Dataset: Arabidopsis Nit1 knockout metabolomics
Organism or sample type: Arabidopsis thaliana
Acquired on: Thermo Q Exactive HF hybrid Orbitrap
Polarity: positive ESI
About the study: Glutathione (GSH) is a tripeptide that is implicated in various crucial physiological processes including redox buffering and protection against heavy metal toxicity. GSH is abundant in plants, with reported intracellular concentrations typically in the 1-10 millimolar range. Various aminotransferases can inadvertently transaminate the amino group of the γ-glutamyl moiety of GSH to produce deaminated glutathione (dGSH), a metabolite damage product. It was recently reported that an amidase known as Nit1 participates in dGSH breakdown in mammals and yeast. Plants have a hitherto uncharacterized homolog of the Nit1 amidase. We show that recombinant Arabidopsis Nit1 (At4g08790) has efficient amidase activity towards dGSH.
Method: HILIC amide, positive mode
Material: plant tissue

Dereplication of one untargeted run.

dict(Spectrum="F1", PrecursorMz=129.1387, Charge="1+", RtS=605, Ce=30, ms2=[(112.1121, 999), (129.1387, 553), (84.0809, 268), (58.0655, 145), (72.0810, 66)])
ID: C7H17N2+; most likely C7H16N2 as [M+H]+. No structure assigned. Likely class: Organonitrogen compounds. Estimated probability 0.93.
Peaks: 58.0655 = C3H8N+; 72.0810 = C4H10N+; 84.0809 = C5H10N+; 112.1121 = C7H14N+; 129.1387 = C7H17N2+ (precursor)
Chance of each structure for C7H16N2 [M+H]+: 3-pyrrolidin-1-ylpropan-1-amine, NCCCN1CCCC1, p=23%; something else, p=77%

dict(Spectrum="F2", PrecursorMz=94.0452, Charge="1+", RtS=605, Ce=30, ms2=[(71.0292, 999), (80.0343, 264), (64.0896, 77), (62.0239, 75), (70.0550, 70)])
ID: Not annotated.

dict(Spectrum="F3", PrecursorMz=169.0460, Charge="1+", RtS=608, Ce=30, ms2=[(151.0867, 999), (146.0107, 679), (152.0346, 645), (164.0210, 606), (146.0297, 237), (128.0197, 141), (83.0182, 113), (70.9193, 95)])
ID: No annotation.

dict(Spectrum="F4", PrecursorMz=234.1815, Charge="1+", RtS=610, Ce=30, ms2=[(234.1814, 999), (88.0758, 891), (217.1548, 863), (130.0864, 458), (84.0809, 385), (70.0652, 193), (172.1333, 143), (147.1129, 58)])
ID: C10H24N3O3+; most likely C10H23N3O3 as [M+H]+. No structure assigned. Likely class: Carboxylic acids and derivatives. Estimated probability 0.99.
Peaks: 70.0652 = C4H8N+; 84.0809 = C5H10N+; 88.0758 = C4H10NO+; 130.0864 = C6H12NO2+; 147.1129 = C6H15N2O2+; 172.1333 = C9H18NO2+; 217.1548 = C10H21N2O3+; 234.1814 = C10H24N3O3+ (precursor)
Chance of each structure for C10H23N3O3 [M+H]+: Hypusine, NCCC(O)CNCCCCC(N)C(=O)O, p=30%; NCC(O)CCNCCCCC(N)C(=O)O (in silico), p=9%; something else, p=61%

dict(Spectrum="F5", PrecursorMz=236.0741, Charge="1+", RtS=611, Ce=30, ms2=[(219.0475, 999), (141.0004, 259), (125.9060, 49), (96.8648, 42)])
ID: Composition C12H14NO2S+; not identified further. Estimated probability 1.00.
Peaks: 141.0004 = C6H5O2S+; 219.0475 = C12H11O2S+

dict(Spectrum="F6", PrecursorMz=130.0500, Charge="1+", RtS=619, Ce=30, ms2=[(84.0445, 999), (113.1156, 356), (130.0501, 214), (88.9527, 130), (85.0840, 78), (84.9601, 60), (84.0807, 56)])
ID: Composition C5H8NO3+; not identified further. Likely class: Carboxylic acids and derivatives. Possibly formed in the source. Estimated probability 1.00.
Peaks: 84.0445 = C4H6NO+; 130.0501 = C5H8NO3+ (precursor)

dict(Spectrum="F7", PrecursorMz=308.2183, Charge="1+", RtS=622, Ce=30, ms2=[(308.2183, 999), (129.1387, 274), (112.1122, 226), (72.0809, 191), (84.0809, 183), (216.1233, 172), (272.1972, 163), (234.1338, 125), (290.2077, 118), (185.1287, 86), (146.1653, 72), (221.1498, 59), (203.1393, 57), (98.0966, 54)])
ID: C13H30N3O5+; most likely C13H29N3O5 as [M+H]+. No structure assigned. Likely class: Organooxygen compounds. Estimated probability 0.95.
Peaks: 72.0809 = C4H10N+; 84.0809 = C5H10N+; 98.0966 = C6H12N+; 112.1122 = C7H14N+; 129.1387 = C7H17N2+; 146.1653 = C7H20N3+; 203.1393 = C9H19N2O3+; 216.1233 = C10H18NO4+; 221.1498 = C9H21N2O4+; 234.1338 = C10H20NO5+; 272.1972 = C13H26N3O3+; 290.2077 = C13H28N3O4+; 308.2183 = C13H30N3O5+ (precursor)

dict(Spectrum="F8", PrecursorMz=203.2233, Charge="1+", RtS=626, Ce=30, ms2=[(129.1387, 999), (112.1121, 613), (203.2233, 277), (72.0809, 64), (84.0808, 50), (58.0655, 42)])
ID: Level 2: Spermine | C10H26N4 | [M+H]+ | NCCCNCCCCNCCCN Isomers are not excluded. Class: Organic nitrogen compounds / Organonitrogen compounds.
Peaks: 58.0655 = C3H8N+; 72.0809 = C4H10N+; 84.0808 = C5H10N+; 129.1387 = C7H17N2+ (piece *CCCCNCCCN); 203.2233 = C10H27N4+ (precursor)

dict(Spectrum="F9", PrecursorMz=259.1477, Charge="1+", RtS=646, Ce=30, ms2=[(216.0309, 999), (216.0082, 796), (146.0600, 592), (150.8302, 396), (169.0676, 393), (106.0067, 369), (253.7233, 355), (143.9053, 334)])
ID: Unassigned.

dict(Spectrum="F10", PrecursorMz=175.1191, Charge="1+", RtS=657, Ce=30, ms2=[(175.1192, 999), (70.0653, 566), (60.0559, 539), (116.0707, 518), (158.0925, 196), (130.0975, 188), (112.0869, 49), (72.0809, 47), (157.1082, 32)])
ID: Neutral formula C6H14N4O2 ([M+H]+); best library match Arginine, SMILES NC(N)=NCCCC(N)C(=O)O. Belongs to Organic acids and derivatives / Carboxylic acids and derivatives.
Peaks: 70.0653 = C4H8N+; 72.0809 = C4H10N+; 112.0869 = C5H10N3+; 116.0707 = C5H10NO2+ (piece *CCCC(N)C(=O)O); 130.0975 = C5H12N3O+; 157.1082 = C6H13N4O+; 158.0925 = C6H12N3O2+; 175.1192 = C6H15N4O2+ (precursor)

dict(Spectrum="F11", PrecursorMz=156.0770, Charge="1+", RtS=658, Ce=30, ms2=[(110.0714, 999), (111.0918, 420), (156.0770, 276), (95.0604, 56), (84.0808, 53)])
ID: [M+H]+ of C6H9N3O2: histidine, NC(Cc1c[nH]cn1)C(=O)O. Likely class: Carboxylic acids and derivatives. Estimated probability 0.91.
Peaks: 84.0808 = C5H10N+; 95.0604 = C5H7N2+; 110.0714 = C5H8N3+ histidine immonium; 156.0770 = C6H10N3O2+ (precursor)
Chance of each structure for C6H9N3O2 [M+H]+: histidine, NC(Cc1c[nH]cn1)C(=O)O, p=91%; something else, p=9%

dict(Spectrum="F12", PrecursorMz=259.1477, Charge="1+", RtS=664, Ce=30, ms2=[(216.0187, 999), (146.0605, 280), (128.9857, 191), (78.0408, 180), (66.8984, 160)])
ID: Not annotated.

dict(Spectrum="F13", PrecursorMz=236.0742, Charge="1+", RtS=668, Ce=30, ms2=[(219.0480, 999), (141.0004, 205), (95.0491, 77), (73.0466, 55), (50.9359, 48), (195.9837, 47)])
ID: [M+NH4]+ of C12H10O2S: Diphenylsulfone, O=S(=O)(c1ccccc1)c1ccccc1. Likely class: Benzene and substituted derivatives. Estimated probability 0.95.
Peaks: 95.0491 = C6H7O+; 141.0004 = C6H5O2S+ (piece *S(=O)(=O)c1ccccc1); 219.0480 = C12H11O2S+
Chance of each structure for C12H10O2S [M+NH4]+: Diphenylsulfone, O=S(=O)(c1ccccc1)c1ccccc1, p=95%; something else, p=5%

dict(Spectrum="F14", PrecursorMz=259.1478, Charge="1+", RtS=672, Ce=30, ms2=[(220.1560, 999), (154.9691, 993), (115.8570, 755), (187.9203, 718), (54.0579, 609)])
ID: Unassigned.

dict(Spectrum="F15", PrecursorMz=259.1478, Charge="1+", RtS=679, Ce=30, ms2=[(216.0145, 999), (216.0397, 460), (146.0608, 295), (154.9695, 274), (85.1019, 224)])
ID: Unassigned.

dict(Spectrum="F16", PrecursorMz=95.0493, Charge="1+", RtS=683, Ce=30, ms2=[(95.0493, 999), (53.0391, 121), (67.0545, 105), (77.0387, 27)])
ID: Composition C6H7O+; not identified further. Possibly formed in the source. Estimated probability 1.00.
Peaks: 53.0391 = C4H5+; 67.0545 = C5H7+; 77.0387 = C6H5+; 95.0493 = C6H7O+ (precursor)

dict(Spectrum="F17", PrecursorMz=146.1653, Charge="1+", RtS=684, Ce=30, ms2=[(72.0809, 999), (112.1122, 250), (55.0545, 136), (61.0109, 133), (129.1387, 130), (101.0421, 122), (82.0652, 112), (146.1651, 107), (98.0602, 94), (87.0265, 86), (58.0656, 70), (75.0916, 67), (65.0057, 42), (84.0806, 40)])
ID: Neutral formula C7H19N3 ([M+H]+); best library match spermidine, SMILES C(CCCN)NCCCN. Compound class: Organic nitrogen compounds / Organonitrogen compounds.
Peaks: 55.0545 = C4H7+; 58.0656 = C3H8N+; 72.0809 = C4H10N+ (piece *CCCCN); 75.0916 = C3H11N2+; 129.1387 = C7H17N2+; 146.1651 = C7H20N3+ (precursor)

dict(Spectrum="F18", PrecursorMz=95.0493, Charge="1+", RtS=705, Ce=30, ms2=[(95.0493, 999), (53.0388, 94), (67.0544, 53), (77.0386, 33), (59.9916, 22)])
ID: Composition C6H7O+; not identified further. Possibly formed in the source. Estimated probability 1.00.
Peaks: 53.0388 = C4H5+; 67.0544 = C5H7+; 77.0386 = C6H5+; 95.0493 = C6H7O+ (precursor)

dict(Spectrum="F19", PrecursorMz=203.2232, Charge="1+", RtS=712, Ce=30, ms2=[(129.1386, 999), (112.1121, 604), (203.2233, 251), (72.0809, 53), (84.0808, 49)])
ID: [M+H]+ of Spermine (C10H26N4); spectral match. NCCCNCCCCNCCCN Isomers are not excluded. Compound class: Organic nitrogen compounds > Organonitrogen compounds.
Peaks: 72.0809 = C4H10N+; 84.0808 = C5H10N+; 129.1386 = C7H17N2+ (piece *CCCCNCCCN); 203.2233 = C10H27N4+ (precursor)

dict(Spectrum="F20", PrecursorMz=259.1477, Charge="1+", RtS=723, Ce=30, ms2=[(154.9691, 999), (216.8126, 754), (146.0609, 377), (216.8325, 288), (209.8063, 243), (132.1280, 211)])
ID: Not annotated.

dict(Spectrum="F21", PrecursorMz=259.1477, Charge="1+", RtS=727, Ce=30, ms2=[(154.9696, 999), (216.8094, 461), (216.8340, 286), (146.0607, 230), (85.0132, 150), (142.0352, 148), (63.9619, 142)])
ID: Unassigned.

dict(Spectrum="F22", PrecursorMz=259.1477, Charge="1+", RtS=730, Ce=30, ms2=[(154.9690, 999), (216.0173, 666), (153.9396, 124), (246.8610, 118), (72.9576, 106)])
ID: No confident match or formula.

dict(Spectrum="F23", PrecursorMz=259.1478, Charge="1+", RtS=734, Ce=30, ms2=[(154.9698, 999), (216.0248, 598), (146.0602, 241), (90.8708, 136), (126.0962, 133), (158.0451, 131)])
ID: Unassigned.

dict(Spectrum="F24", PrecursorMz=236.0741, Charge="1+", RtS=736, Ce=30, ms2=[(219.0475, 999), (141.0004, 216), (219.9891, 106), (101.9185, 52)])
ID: Composition C12H14NO2S+; not identified further. Estimated probability 0.91.
Peaks: 141.0004 = C6H5O2S+; 219.0475 = C12H11O2S+

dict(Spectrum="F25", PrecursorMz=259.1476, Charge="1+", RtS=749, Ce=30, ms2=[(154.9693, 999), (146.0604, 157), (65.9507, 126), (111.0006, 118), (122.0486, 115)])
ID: Unknown.

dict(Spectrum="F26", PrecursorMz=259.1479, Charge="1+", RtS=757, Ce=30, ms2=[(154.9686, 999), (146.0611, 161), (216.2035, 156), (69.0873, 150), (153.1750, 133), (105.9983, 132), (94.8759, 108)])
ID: Unassigned.

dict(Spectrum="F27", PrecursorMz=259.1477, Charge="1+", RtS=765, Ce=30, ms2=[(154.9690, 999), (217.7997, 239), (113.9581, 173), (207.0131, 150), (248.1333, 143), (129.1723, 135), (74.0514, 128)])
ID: No annotation.

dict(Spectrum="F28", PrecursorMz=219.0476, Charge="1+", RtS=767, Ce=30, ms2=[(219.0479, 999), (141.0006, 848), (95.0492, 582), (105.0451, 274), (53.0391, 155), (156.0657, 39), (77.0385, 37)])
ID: Composition C12H11O2S+; not identified further. Likely class: Benzene and substituted derivatives. Estimated probability 1.00.
Peaks: 53.0391 = C4H5+; 77.0385 = C6H5+; 95.0492 = C6H7O+; 141.0006 = C6H5O2S+; 219.0479 = C12H11O2S+ (precursor)

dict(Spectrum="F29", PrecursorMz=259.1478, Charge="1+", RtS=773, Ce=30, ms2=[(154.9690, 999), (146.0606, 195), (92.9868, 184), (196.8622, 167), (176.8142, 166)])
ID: No annotation.

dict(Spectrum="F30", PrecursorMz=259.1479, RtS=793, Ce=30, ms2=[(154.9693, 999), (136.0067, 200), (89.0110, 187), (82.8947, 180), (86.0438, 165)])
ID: Unassigned.

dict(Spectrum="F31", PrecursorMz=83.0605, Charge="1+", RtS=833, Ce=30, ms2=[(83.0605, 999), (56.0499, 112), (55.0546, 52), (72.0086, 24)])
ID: C4H7N2+; most likely C4H6N2 as [M+H]+. No structure assigned. Estimated probability 0.90.
Peaks: 56.0499 = C3H6N+; 83.0605 = C4H7N2+ (precursor)
Chance of each structure for C4H6N2 [M+H]+: Fomepizole, Cc1cn[nH]c1, p=18%; 1-Methylimidazole, Cn1ccnc1, p=4%; 4-methylimidazole, Cc1cnc[nH]1, p=3%; something else, p=75%

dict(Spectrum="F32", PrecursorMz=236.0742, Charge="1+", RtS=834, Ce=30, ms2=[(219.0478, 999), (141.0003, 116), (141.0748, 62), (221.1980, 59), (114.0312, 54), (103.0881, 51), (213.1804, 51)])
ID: [M+NH4]+ of C12H10O2S: Diphenylsulfone, O=S(=O)(c1ccccc1)c1ccccc1. Likely class: Benzene and substituted derivatives. Estimated probability 0.93.
Peaks: 141.0003 = C6H5O2S+ (piece *S(=O)(=O)c1ccccc1); 219.0478 = C12H11O2S+
Chance of each structure for C12H10O2S [M+NH4]+: Diphenylsulfone, O=S(=O)(c1ccccc1)c1ccccc1, p=93%; something else, p=7%

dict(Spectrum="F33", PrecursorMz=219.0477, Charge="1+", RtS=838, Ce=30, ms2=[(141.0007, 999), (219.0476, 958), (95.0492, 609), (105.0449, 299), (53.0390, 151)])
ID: Diphenylsulfone, C12H10O2S, [M+H]+, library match (level 2). SMILES O=S(=O)(c1ccccc1)c1ccccc1. (Benzenoids / Benzene and substituted derivatives) Co-elutes with F32, which gives this ion as a fragment: possibly formed in the source.
Peaks: 53.0390 = C4H5+; 95.0492 = C6H7O+; 141.0007 = C6H5O2S+ (piece *S(=O)(=O)c1ccccc1); 219.0476 = C12H11O2S+ (precursor)
